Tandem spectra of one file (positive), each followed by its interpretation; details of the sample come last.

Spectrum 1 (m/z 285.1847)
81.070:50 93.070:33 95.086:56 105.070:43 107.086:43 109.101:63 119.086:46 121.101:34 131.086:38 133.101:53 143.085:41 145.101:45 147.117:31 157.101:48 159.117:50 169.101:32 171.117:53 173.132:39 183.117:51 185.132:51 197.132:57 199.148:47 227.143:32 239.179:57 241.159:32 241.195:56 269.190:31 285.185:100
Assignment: Composition C19H25O2+; not identified further. Confidence 1.00. Observed at 339 s.
Annotated peaks: 285.185 C19H25O2+ (precursor); 241.195 C18H25+ (loss of CO2); 241.159 C17H21O+ (loss of C2H4O); 239.179 C18H23+ (loss of CH2O2); 227.143 C16H19O+ (loss of C3H6O); 199.148 C15H19+ (loss of C4H6O2); 197.132 C15H17+ (loss of C4H8O2); 185.132 C14H17+; 183.117 C14H15+; 169.101 C13H13+; 143.085 C11H11+; 119.086 C9H11+; 109.101 C8H13+; 107.086 C8H11+; 105.070 C8H9+; 95.086 C7H11+; 93.070 C7H9+; 81.070 C6H9+

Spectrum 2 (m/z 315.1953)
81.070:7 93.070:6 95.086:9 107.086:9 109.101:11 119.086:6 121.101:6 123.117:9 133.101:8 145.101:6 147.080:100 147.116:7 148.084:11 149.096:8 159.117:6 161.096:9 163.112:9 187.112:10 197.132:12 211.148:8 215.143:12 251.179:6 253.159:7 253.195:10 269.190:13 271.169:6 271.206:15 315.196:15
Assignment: Composition C20H27O3+; not identified further. Confidence 1.00. Observed at 339 s.
Annotated peaks: 315.196 C20H27O3+ (precursor); 271.206 C19H27O+ (loss of CO2); 271.169 C18H23O2+ (loss of C2H4O); 269.190 C19H25O+ (loss of CH2O2); 253.195 C19H25+ (loss of CH2O3); 253.159 C18H21O+ (loss of C2H6O2); 251.179 C19H23+ (loss of CH2O2 + H2O); 215.143 C15H19O+; 211.148 C16H19+; 197.132 C15H17+; 187.112 C13H15O+; 163.112 C11H15O+; 161.096 C11H13O+; 123.117 C9H15+; 119.086 C9H11+; 109.101 C8H13+; 107.086 C8H11+; 95.086 C7H11+; 93.070 C7H9+; 81.070 C6H9+

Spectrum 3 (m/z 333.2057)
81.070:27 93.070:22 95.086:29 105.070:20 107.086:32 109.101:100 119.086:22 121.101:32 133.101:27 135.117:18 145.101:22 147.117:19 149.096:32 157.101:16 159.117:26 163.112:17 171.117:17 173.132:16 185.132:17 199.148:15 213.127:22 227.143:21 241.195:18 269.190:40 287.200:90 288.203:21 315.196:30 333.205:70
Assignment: Composition C20H29O4+; not identified further. Confidence 1.00. Observed at 340 s.
Annotated peaks: 333.205 C20H29O4+ (precursor); 315.196 C20H27O3+ (loss of H2O); 287.200 C19H27O2+ (loss of CH2O2); 269.190 C19H25O+ (loss of CH2O2 + H2O); 241.195 C18H25+ (loss of C2H4O4); 227.143 C16H19O+; 213.127 C15H17O+; 199.148 C15H19+; 185.132 C14H17+; 163.112 C11H15O+; 119.086 C9H11+; 109.101 C8H13+; 107.086 C8H11+; 105.070 C8H9+; 95.086 C7H11+; 93.070 C7H9+; 81.070 C6H9+

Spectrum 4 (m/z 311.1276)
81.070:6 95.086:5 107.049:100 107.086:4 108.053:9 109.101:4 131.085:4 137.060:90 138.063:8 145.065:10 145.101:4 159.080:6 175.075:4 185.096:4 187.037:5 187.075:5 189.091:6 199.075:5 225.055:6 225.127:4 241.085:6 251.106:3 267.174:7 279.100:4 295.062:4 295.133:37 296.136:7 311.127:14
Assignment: Composition C19H19O4+; not identified further. Confidence 0.99. Observed at 340 s.
Annotated peaks: 311.127 C19H19O4+ (precursor); 241.085 C15H13O3+ (loss of C4H6O); 225.055 C14H9O3+ (loss of C5H10O); 199.075 C13H11O2+; 189.091 C12H13O2+; 187.075 C12H11O2+; 185.096 C13H13O+; 175.075 C11H11O2+; 159.080 C11H11O+; 145.065 C10H9O+; 137.060 C8H9O2+; 107.049 C7H7O+; 95.086 C7H11+; 81.070 C6H9+

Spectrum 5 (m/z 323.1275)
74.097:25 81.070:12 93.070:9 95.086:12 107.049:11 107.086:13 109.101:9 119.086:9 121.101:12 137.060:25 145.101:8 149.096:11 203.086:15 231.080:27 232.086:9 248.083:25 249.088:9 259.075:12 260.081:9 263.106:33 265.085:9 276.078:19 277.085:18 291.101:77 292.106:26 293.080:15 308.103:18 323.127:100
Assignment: Composition C20H19O4+; not identified further. Confidence 1.00. Observed at 340 s.
Annotated peaks: 323.127 C20H19O4+ (precursor); 291.101 C19H15O3+ (loss of CH4O); 276.078 C18H12O3+•; 265.085 C17H13O3+ (loss of C3H6O); 259.075 C18H11O2+ (loss of C2H8O2); 248.083 C17H12O2+•; 231.080 C17H11O+ (loss of C3H8O3); 203.086 C16H11+; 137.060 C8H9O2+; 119.086 C9H11+; 109.101 C8H13+; 107.086 C8H11+; 107.049 C7H7O+; 95.086 C7H11+; 93.070 C7H9+; 81.070 C6H9+

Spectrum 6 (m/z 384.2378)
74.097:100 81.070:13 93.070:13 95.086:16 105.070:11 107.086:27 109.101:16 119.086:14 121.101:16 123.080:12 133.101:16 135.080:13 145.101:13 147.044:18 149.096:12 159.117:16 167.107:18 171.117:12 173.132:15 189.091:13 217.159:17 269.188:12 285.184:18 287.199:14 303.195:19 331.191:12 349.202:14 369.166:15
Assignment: Composition C20H34NO6+; not identified further. Confidence 0.98. Observed at 340 s.
Annotated peaks: 331.191 C20H27O4+ (loss of 2 H2O + NH3); 303.195 C19H27O3+ (loss of CH7NO3); 285.184 C19H25O2+ (loss of CH9NO4); 217.159 C15H21O+; 189.091 C12H13O2+; 167.107 C10H15O2+; 147.044 C9H7O2+; 135.080 C9H11O+; 123.080 C8H11O+; 119.086 C9H11+; 109.101 C8H13+; 107.086 C8H11+; 105.070 C8H9+; 95.086 C7H11+; 93.070 C7H9+; 81.070 C6H9+

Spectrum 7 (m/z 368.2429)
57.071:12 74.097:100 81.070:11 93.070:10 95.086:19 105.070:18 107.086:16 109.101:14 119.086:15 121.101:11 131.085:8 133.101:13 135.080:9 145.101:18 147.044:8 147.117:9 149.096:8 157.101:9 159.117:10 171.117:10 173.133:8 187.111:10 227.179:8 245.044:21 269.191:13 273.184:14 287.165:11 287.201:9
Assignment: Composition C20H34NO5+; not identified further. Confidence 1.00. Observed at 341 s.
Annotated peaks: 287.201 C19H27O2+ (loss of CH7NO3); 287.165 C18H23O3+ (loss of C2H11NO2); 273.184 C18H25O2+ (loss of C2H9NO3); 269.191 C19H25O+ (loss of CH9NO4); 227.179 C17H23+; 187.111 C13H15O+; 147.044 C9H7O2+; 135.080 C9H11O+; 119.086 C9H11+; 109.101 C8H13+; 107.086 C8H11+; 105.070 C8H9+; 95.086 C7H11+; 93.070 C7H9+; 81.070 C6H9+; 57.071 C4H9+

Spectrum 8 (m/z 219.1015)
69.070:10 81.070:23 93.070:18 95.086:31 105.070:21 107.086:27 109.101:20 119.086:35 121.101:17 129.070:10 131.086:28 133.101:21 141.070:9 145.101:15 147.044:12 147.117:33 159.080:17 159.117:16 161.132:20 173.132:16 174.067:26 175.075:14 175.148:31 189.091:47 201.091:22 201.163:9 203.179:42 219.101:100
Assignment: Composition C13H15O3+; not identified further. Confidence 1.00. Observed at 342 s.
Annotated peaks: 219.101 C13H15O3+ (precursor); 201.091 C13H13O2+ (loss of H2O); 189.091 C12H13O2+ (loss of CH2O); 175.075 C11H11O2+ (loss of C2H4O); 174.067 C11H10O2+•; 159.080 C11H11O+ (loss of C2H4O2); 147.044 C9H7O2+ (loss of C4H8O); 141.070 C11H9+ (loss of C2H6O3); 129.070 C10H9+ (loss of C3H6O3); 119.086 C9H11+; 107.086 C8H11+; 105.070 C8H9+; 95.086 C7H11+; 93.070 C7H9+; 81.070 C6H9+; 69.070 C5H9+

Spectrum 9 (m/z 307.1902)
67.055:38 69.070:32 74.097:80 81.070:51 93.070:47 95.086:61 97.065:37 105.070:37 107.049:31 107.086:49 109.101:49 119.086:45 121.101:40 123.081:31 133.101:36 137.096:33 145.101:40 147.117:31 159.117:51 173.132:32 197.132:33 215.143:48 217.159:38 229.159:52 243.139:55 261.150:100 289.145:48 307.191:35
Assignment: Composition C18H27O4+; not identified further. Confidence 0.96. Observed at 342 s.
Annotated peaks: 307.191 C18H27O4+ (precursor); 261.150 C16H21O3+ (loss of C2H6O); 243.139 C16H19O2+ (loss of C2H8O2); 229.159 C16H21O+ (loss of C2H6O3); 217.159 C15H21O+ (loss of C3H6O3); 215.143 C15H19O+ (loss of C3H8O3); 197.132 C15H17+; 137.096 C9H13O+; 123.081 C8H11O+; 119.086 C9H11+; 109.101 C8H13+; 107.086 C8H11+; 107.049 C7H7O+; 105.070 C8H9+; 97.065 C6H9O+; 95.086 C7H11+; 93.070 C7H9+; 81.070 C6H9+; 69.070 C5H9+; 67.055 C5H7+

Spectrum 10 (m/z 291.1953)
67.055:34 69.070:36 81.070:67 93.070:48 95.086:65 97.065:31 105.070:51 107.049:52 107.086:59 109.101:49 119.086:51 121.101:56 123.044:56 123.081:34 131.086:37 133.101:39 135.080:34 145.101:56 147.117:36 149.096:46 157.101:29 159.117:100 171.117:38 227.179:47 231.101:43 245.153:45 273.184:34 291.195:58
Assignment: Composition C18H27O3+; not identified further. Confidence 1.00. Observed at 342 s.
Annotated peaks: 291.195 C18H27O3+ (precursor); 227.179 C17H23+ (loss of CH2O2 + H2O); 135.080 C9H11O+; 123.081 C8H11O+; 123.044 C7H7O2+; 119.086 C9H11+; 109.101 C8H13+; 107.086 C8H11+; 107.049 C7H7O+; 105.070 C8H9+; 97.065 C6H9O+; 95.086 C7H11+; 93.070 C7H9+; 81.070 C6H9+; 69.070 C5H9+; 67.055 C5H7+

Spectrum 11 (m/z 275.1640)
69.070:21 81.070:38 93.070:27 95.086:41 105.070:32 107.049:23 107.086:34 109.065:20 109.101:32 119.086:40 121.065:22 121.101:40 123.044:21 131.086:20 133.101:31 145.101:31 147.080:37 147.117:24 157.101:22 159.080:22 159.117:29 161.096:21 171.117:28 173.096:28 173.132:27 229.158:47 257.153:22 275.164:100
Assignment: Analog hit: 7-ethenyl-1,4a,7-trimethyl-6-oxo-2,3,4,8,8a,9,10,10a-octahydrophenanthrene-1-carboxylic acid | C=CC1(C)CC2CCC3C(C)(C(=O)O)CCCC3(C)C2=CC1=O | [M+H]+ | delta -42.0470 | -C3H6. Ion C17H23O3+, neutral C17H22O3. The formula is firmer than the structure. Observed at 342 s.
Annotated peaks: 275.164 C17H23O3+ (precursor); 229.158 C16H21O+ (loss of CH2O2); 173.096 C12H13O+; 161.096 C11H13O+; 121.065 C8H9O+; 119.086 C9H11+; 109.101 C8H13+; 107.086 C8H11+; 107.049 C7H7O+; 105.070 C8H9+; 95.086 C7H11+; 93.070 C7H9+; 81.070 C6H9+; 69.070 C5H9+

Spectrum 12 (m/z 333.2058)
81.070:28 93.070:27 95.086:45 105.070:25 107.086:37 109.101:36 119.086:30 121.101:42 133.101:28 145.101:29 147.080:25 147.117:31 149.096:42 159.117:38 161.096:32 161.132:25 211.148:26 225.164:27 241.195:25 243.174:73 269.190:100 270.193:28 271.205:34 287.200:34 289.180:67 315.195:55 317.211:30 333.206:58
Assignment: Composition C20H29O4+; not identified further. Confidence 1.00. Observed at 345 s.
Annotated peaks: 333.206 C20H29O4+ (precursor); 315.195 C20H27O3+ (loss of H2O); 289.180 C18H25O3+ (loss of C2H4O); 271.205 C19H27O+ (loss of CH2O3); 269.190 C19H25O+ (loss of CH2O2 + H2O); 243.174 C17H23O+ (loss of C3H6O3); 241.195 C18H25+ (loss of C2H4O4); 225.164 C17H21+; 211.148 C16H19+; 161.132 C12H17+; 161.096 C11H13O+; 119.086 C9H11+; 109.101 C8H13+; 107.086 C8H11+; 105.070 C8H9+; 95.086 C7H11+; 93.070 C7H9+; 81.070 C6H9+

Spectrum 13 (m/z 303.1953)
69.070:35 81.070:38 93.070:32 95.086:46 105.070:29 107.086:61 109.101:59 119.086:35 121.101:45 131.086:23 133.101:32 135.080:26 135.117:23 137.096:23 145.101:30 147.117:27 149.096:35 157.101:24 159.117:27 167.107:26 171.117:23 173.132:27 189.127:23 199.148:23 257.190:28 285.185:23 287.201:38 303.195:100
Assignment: Composition C19H27O3+; not identified further. Confidence 1.00. Observed at 345 s.
Annotated peaks: 303.195 C19H27O3+ (precursor); 285.185 C19H25O2+ (loss of H2O); 257.190 C18H25O+ (loss of CH2O2); 199.148 C15H19+; 189.127 C13H17O+; 167.107 C10H15O2+; 137.096 C9H13O+; 135.080 C9H11O+; 119.086 C9H11+; 109.101 C8H13+; 107.086 C8H11+; 105.070 C8H9+; 95.086 C7H11+; 93.070 C7H9+; 81.070 C6H9+; 69.070 C5H9+

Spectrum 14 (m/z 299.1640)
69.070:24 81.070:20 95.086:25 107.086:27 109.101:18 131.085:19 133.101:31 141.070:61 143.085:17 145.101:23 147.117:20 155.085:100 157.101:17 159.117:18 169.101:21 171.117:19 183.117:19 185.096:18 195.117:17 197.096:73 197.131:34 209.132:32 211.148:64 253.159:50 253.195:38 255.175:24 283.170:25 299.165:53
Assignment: Composition C19H23O3+; not identified further. Confidence 1.00. Observed at 345 s.
Annotated peaks: 299.165 C19H23O3+ (precursor); 255.175 C18H23O+ (loss of CO2); 253.159 C18H21O+ (loss of CH2O2); 211.148 C16H19+ (loss of C3H4O3); 209.132 C16H17+ (loss of C3H6O3); 197.096 C14H13O+; 195.117 C15H15+; 185.096 C13H13O+; 183.117 C14H15+; 169.101 C13H13+; 155.085 C12H11+; 143.085 C11H11+; 141.070 C11H9+; 109.101 C8H13+; 107.086 C8H11+; 95.086 C7H11+; 81.070 C6H9+; 69.070 C5H9+

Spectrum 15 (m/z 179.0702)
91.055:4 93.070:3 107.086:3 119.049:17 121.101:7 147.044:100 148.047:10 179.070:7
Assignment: Composition C10H11O3+; not identified further. Confidence 1.00. Observed at 346 s.
Annotated peaks: 179.070 C10H11O3+ (precursor); 147.044 C9H7O2+ (loss of CH4O); 119.049 C8H7O+ (loss of C2H4O2); 91.055 C7H7+ (loss of C3H4O3)

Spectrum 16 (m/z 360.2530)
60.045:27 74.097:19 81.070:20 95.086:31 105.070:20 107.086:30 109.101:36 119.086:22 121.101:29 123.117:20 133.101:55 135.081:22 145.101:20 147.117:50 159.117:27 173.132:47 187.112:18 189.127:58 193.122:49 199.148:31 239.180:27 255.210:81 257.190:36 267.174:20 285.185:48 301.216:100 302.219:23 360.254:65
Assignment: C22H34NO3+; most likely C22H33NO3 as [M+H]+. No structure assigned. Likely class: Prenol lipids. Confidence 0.82. Observed at 347 s.
Annotated peaks: 360.254 C22H34NO3+ (precursor); 301.216 C20H29O2+ (loss of C2H5NO); 285.185 C19H25O2+ (loss of C3H9NO); 267.174 C19H23O+ (loss of C3H11NO2); 257.190 C18H25O+; 255.210 C19H27+; 239.180 C18H23+; 199.148 C15H19+; 193.122 C12H17O2+; 189.127 C13H17O+; 187.112 C13H15O+; 135.081 C9H11O+; 123.117 C9H15+; 119.086 C9H11+; 109.101 C8H13+; 107.086 C8H11+; 105.070 C8H9+; 95.086 C7H11+; 81.070 C6H9+; 74.097 C4H12N+; 60.045 C2H6NO+

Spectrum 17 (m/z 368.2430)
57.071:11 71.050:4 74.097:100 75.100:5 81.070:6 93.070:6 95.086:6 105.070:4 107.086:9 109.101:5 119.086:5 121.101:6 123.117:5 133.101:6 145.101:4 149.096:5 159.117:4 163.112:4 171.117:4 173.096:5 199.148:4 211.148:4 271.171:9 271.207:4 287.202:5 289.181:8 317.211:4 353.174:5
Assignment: Composition C20H34NO5+; not identified further. Confidence 0.98. Observed at 347 s.
Annotated peaks: 289.181 C18H25O3+ (loss of C2H9NO2); 173.096 C12H13O+; 163.112 C11H15O+; 123.117 C9H15+; 119.086 C9H11+; 109.101 C8H13+; 107.086 C8H11+; 105.070 C8H9+; 95.086 C7H11+; 93.070 C7H9+; 81.070 C6H9+; 71.050 C4H7O+; 57.071 C4H9+

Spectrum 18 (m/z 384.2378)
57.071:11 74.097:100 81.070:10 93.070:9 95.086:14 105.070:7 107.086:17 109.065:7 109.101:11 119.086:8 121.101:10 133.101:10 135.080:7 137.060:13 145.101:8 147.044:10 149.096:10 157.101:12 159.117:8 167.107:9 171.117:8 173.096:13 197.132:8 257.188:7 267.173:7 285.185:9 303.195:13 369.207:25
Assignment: Composition C20H34NO6+; not identified further. Confidence 0.98. Observed at 347 s.
Annotated peaks: 303.195 C19H27O3+ (loss of CH7NO3); 285.185 C19H25O2+ (loss of CH9NO4); 197.132 C15H17+; 173.096 C12H13O+; 167.107 C10H15O2+; 147.044 C9H7O2+; 137.060 C8H9O2+; 135.080 C9H11O+; 119.086 C9H11+; 109.101 C8H13+; 109.065 C7H9O+; 107.086 C8H11+; 105.070 C8H9+; 95.086 C7H11+; 93.070 C7H9+; 81.070 C6H9+; 57.071 C4H9+

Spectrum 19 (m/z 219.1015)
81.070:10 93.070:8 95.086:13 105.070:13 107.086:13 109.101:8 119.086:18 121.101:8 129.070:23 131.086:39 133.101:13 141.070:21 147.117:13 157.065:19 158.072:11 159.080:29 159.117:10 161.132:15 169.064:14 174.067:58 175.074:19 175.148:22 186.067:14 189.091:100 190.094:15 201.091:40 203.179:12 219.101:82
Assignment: Composition C13H15O3+; not identified further. Confidence 1.00. Observed at 348 s.
Annotated peaks: 219.101 C13H15O3+ (precursor); 201.091 C13H13O2+ (loss of H2O); 189.091 C12H13O2+ (loss of CH2O); 186.067 C12H10O2+•; 174.067 C11H10O2+•; 169.064 C12H9O+ (loss of CH6O2); 159.080 C11H11O+ (loss of C2H4O2); 158.072 C11H10O+•; 157.065 C11H9O+ (loss of C2H6O2); 141.070 C11H9+ (loss of C2H6O3); 129.070 C10H9+ (loss of C3H6O3); 119.086 C9H11+; 107.086 C8H11+; 105.070 C8H9+; 95.086 C7H11+; 93.070 C7H9+; 81.070 C6H9+

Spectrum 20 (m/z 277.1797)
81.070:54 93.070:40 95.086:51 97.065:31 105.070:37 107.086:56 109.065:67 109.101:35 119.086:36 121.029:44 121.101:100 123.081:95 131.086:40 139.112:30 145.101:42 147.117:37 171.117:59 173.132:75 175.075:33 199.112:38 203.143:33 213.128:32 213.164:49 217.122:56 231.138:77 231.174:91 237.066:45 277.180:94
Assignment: Composition C17H25O3+; not identified further. Confidence 1.00. Observed at 348 s.
Annotated peaks: 277.180 C17H25O3+ (precursor); 231.174 C16H23O+ (loss of CH2O2); 231.138 C15H19O2+ (loss of C2H6O); 217.122 C14H17O2+ (loss of C3H8O); 213.164 C16H21+ (loss of CH2O2 + H2O); 213.128 C15H17O+ (loss of C2H8O2); 203.143 C14H19O+ (loss of C3H6O2); 199.112 C14H15O+ (loss of C3H10O2); 175.075 C11H11O2+; 139.112 C9H15O+; 123.081 C8H11O+; 121.029 C7H5O2+; 119.086 C9H11+; 109.101 C8H13+; 109.065 C7H9O+; 107.086 C8H11+; 105.070 C8H9+; 97.065 C6H9O+; 95.086 C7H11+; 93.070 C7H9+; 81.070 C6H9+

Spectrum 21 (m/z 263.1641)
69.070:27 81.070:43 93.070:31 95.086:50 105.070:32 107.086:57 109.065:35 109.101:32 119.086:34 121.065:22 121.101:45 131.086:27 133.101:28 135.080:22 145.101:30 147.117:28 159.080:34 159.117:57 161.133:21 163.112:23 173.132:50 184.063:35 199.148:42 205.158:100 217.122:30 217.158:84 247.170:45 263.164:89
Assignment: C16H23O3+; most likely C16H22O3 as [M+H]+. No structure assigned. Confidence 0.86. Observed at 348 s.
Annotated peaks: 263.164 C16H23O3+ (precursor); 217.158 C15H21O+ (loss of CH2O2); 217.122 C14H17O2+ (loss of C2H6O); 205.158 C14H21O+ (loss of C2H2O2); 199.148 C15H19+ (loss of CH2O2 + H2O); 163.112 C11H15O+; 161.133 C12H17+; 159.080 C11H11O+; 135.080 C9H11O+; 121.065 C8H9O+; 119.086 C9H11+; 109.101 C8H13+; 109.065 C7H9O+; 107.086 C8H11+; 105.070 C8H9+; 95.086 C7H11+; 93.070 C7H9+; 81.070 C6H9+; 69.070 C5H9+

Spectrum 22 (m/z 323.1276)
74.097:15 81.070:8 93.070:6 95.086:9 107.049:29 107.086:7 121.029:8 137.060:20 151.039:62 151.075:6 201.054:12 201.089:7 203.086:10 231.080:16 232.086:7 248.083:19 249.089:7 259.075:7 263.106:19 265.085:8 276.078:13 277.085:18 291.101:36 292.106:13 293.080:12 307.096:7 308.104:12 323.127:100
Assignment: Composition C20H19O4+; not identified further. Confidence 1.00. Observed at 348 s.
Annotated peaks: 323.127 C20H19O4+ (precursor); 308.104 C19H16O4+•; 291.101 C19H15O3+ (loss of CH4O); 277.085 C18H13O3+ (loss of C2H6O); 276.078 C18H12O3+•; 259.075 C18H11O2+ (loss of C2H8O2); 248.083 C17H12O2+•; 231.080 C17H11O+ (loss of C3H8O3); 203.086 C16H11+; 151.075 C9H11O2+; 151.039 C8H7O3+; 137.060 C8H9O2+; 121.029 C7H5O2+; 107.086 C8H11+; 107.049 C7H7O+; 95.086 C7H11+; 93.070 C7H9+; 81.070 C6H9+

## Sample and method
Source given for the study: environmental samples
MS platform: Q Exactive HF
Preparation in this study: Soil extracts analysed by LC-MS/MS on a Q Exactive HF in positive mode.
Method: positive mode LC-MS/MS, Q Exactive HF
Material: forest soil
Setting: forest
Dataset: Tuebingen Forest Soil Meta-Metabolome
